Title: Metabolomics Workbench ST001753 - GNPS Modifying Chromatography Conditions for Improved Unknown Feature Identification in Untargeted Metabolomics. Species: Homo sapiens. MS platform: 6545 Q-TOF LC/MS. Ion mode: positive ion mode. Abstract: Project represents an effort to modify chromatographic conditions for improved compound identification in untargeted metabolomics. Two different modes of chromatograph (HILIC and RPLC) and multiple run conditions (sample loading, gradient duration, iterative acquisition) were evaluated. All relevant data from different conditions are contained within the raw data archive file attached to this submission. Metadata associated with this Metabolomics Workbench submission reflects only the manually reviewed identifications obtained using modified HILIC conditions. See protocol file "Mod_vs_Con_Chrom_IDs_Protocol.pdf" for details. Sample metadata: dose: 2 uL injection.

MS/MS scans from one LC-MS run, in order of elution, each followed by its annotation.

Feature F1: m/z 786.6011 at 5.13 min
60.0809/7.7 [C3H10N+] 99.0446/2.5 113.0586/6.4 [C6H9O2+] 184.0716/100.0 [C9H12O4+•] 335.2019/5.5 387.2139/2.6 786.5991/70.9 [C44H85NO8P+ (precursor)]
Annotation: Fragments are those of a phosphatidylcholine. Mass fits PC 36:2, C44H84NO8P, as [M+H]+.

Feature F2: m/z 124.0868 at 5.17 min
42.0346/67.4 [C2H4N+ (C4H6N2 lost)] 59.0586/2.7 66.0333/4.4 [C4H4N+ (C2H6N2 lost)] 81.0558/4.1 83.0606/48.8 [C4H7N2+ (C2H3N lost)] 95.0256/5.3 107.0609/11.9 [C6H7N2+ (NH3 lost)] 107.0832/3.6 109.0502/3.3 124.0871/100.0 [C6H10N3+ (precursor)]
Annotation: The ion is C6H10N3+.

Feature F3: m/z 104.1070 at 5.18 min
44.0504/7.4 45.0343/51.3 [C2H5O+ (C3H9N lost)] 45.0577/8.3 58.0656/21.4 [C3H8N+ dimethyliminium] 59.0731/4.3 60.0811/100.0 [C3H10N+ protonated trimethylamine] 104.1071/40.3 [C5H14NO+ (precursor)]
Annotation: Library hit: Choline; C5H14NO; [M]+; C[N+](C)(C)CCO.

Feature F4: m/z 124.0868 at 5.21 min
42.0341/72.8 [C2H4N+ (C4H6N2 lost)] 67.0434/2.9 80.0496/4.3 [C5H6N+ (CH4N2 lost)] 81.0570/4.5 83.0601/75.8 [C4H7N2+ (C2H3N lost)] 107.0694/7.7 109.0524/4.2 124.0863/100.0 [C6H10N3+ (precursor)]
Annotation: The ion is C6H10N3+.

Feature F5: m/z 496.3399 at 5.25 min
45.0453/3.6 86.0952/3.3 104.1065/20.9 [C5H14NO+] 184.0726/100.0 [C5H15NO4P+] 283.1746/2.0 478.3281/2.6 496.3382/19.8 [C24H51NO7P+ (precursor)]
Annotation: lysophosphatidylcholine; LPC 16:0; C24H50NO7P; [M+H]+.

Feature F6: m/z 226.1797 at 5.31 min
43.0541/71.4 [C3H7+ (C10H17NO2 lost)] 55.0558/6.2 57.0694/100.0 [C4H9+ (C9H15NO2 lost)] 69.0711/39.0 71.0483/51.0 [C4H7O+ (C9H17NO lost)] 71.0755/2.3 72.0800/14.3 [C4H10N+ (C9H14O2 lost)] 81.0710/63.1 86.0595/28.5 [C4H8NO+ (C9H16O lost)] 93.0695/52.6 [C7H9+ (C6H15NO2 lost)] 97.0621/6.2 109.0633/17.3 117.0680/5.0 121.0991/15.6 148.9858/2.2 152.1060/35.0 [C9H14NO+ (C4H10O lost)] 163.1119/34.7 [C11H15O+ (C2H9NO lost)] 163.1446/12.0 173.0960/12.1 180.0979/28.7 180.1742/84.0 [C12H22N+ (CH2O2 lost)] 181.1661/22.4 208.1726/6.1
Annotation: The ion is C13H24NO2+.

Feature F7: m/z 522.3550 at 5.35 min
60.0814/4.3 [C3H10N+] 86.0960/4.4 [C5H12N+] 104.1068/20.6 [C5H14NO+] 184.0723/100.0 [C5H15NO4P+] 185.0768/2.0 258.1068/2.1 504.3449/8.1 [C26H51NO6P+ (H2O lost)] 522.3533/42.0 [C26H53NO7P+ (precursor)]
Annotation: lysophosphatidylcholine; LPC 18:1; C26H52NO7P; [M+H]+. Double-bond position and branching are not determined.

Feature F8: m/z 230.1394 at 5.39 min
42.0348/13.9 59.0607/2.6 [C2H7N2+ (C10H9N3 lost)] 62.0592/9.5 66.0331/8.8 [C4H4N+ (C8H12N4 lost)] 68.0562/4.5 71.0855/4.8 [C5H11+ (C7H5N5 lost)] 72.0804/3.3 [C4H10N+ (C8H6N4 lost)] 81.9036/1.3 82.0654/13.0 [C5H8N+ (C7H8N4 lost)] 107.0605/11.8 [C6H7N2+ (C6H9N3 lost)] 107.1201/1.2 124.0873/40.3 [C6H10N3+ (C6H6N2 lost)] 148.0875/21.5 [C8H10N3+ (C4H6N2 lost)] 149.0827/10.3 [C7H9N4+ (C5H7N lost)] 189.1130/6.0 [C10H13N4+ (C2H3N lost)] 201.1472/2.8 212.2339/2.6 230.1384/100.0 [C12H16N5+ (precursor)]
Annotation: The ion is C12H16N5+. Likely class: Diazines.

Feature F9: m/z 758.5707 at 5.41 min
60.0796/3.6 86.0949/5.8 124.9997/3.7 184.0723/100.0 [C5H15NO4P+] 185.0742/4.8 758.5676/90.3 [C42H81NO8P+ (precursor)]
Annotation: phosphatidylcholine; PC 34:2; C42H80NO8P; [M+H]+. Only the total of carbons and double bonds is known.

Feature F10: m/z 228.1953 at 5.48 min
43.0182/32.9 [C2H3O+ (C11H23NO lost)] 43.0436/2.2 55.0555/53.4 67.0551/26.5 [C5H7+ (C8H19NO2 lost)] 71.0860/10.8 [C5H11+ (C8H15NO2 lost)] 81.0217/2.3 81.0695/100.0 [C6H9+ (C7H17NO2 lost)] 81.1038/2.5 83.0852/3.0 85.0653/24.4 [C5H9O+ (C8H17NO lost)] 93.0677/7.4 95.0857/100.0 [C7H11+ (C6H15NO2 lost)] 95.1254/2.3 96.0436/32.3 [C5H6NO+ (C8H20O lost)] 98.1035/16.8 100.0828/3.4 101.0604/17.2 [C5H9O2+ (C8H17N lost)] 109.0974/18.2 111.0798/27.4 [C7H11O+ (C6H15NO lost)] 122.0950/17.2 129.0898/3.9 137.0925/2.8 175.1476/6.7 [C13H19+ (2 H2O + NH3 lost)] 183.8197/4.6 200.0441/16.6
Annotation: The ion is C13H26NO2+.

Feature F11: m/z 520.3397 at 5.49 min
45.0450/3.2 86.0952/3.4 104.1068/28.0 [C5H14NO+] 165.1629/2.0 166.0601/3.1 184.0729/100.0 [C5H15NO4P+] 502.3253/5.6 [C26H49NO6P+ (H2O lost)] 520.3391/36.2 [C26H51NO7P+ (precursor)]
Annotation: [M+H]+ of LPC 18:2, C26H50NO7P (rule-based lipid annotation).

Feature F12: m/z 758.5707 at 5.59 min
45.0455/7.4 86.0951/8.2 184.0723/100.0 [C5H15NO4P+] 221.0809/4.2 [C12H13O4+] 235.1600/2.3 415.0294/3.9 496.3427/5.2 730.6548/4.4 738.1296/4.0 758.5677/77.0 [C42H81NO8P+ (precursor)]
Annotation: Level 3: PC 34:2 | C42H80NO8P | [M+H]+.
